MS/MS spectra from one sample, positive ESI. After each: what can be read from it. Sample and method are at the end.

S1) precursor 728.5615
123.118 3
135.116 4
184.074 100 C5H15NO4P+
185.077 4
294.317 3
307.301 14 C21H39O+
308.312 3
337.276 81 C21H37O3+
338.279 18
392.294 11
393.301 4
585.494 3
587.536 5
Interpretation: The ion is C41H79NO7P+. Class: Glycerophospholipids. Confidence 1.00. RT 648 s.

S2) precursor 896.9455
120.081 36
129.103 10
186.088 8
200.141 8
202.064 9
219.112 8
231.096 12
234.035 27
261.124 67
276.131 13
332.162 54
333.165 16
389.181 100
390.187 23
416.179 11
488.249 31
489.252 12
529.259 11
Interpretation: No annotation. RT 305 s.

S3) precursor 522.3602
86.098 4
104.109 21 C5H14NO+
125.001 7 C2H6O4P+
184.075 100
185.078 7
258.112 3
339.293 4 C21H39O3+ (C5H14NO4P lost)
504.349 5 C26H51NO6P+ (H2O lost)
522.360 23 precursor
Interpretation: Lipid: LPC 18:1 (C26H52NO7P, [M+H]+). RT 430 s.

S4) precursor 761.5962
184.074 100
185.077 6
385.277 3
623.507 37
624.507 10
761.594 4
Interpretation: Unassigned. RT 694 s.

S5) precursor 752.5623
146.983 6
184.075 100 C5H15NO4P+
185.080 7
203.180 8 C15H23+
294.317 6 C20H40N+
307.301 11 C21H39O+
330.280 4 C22H36NO+
359.261 5 C23H35O3+
361.276 69 C23H37O3+
362.279 23
392.295 17
570.526 14
571.532 4
611.543 11 C41H71O3+ (C2H8NO4P lost)
612.549 5
694.518 16 C40H73NO6P+ (C3H6O lost)
695.526 8
752.562 5 precursor
Interpretation: The ion is C43H79NO7P+. Class: Glycerophospholipids. Confidence 0.99. RT 573 s.

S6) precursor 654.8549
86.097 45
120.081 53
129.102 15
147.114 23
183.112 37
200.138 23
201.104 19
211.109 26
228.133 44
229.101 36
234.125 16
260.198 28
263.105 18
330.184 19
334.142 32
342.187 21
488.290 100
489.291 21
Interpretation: Unassigned. RT 298 s.

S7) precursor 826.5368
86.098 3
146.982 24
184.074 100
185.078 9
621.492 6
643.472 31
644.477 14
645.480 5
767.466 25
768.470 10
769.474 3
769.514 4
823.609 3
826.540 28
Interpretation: Not annotated. RT 635 s.

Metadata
Source given for the study: food metagenome
Mass spectrometer: maXis
Preparation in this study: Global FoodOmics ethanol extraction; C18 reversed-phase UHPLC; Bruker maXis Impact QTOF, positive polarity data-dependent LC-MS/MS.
Setting: food
Method: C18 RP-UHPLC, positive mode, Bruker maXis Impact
Food type: Fish_NS_as_to_type_raw
Extract: ethanol
Material: utaka (fish)
Data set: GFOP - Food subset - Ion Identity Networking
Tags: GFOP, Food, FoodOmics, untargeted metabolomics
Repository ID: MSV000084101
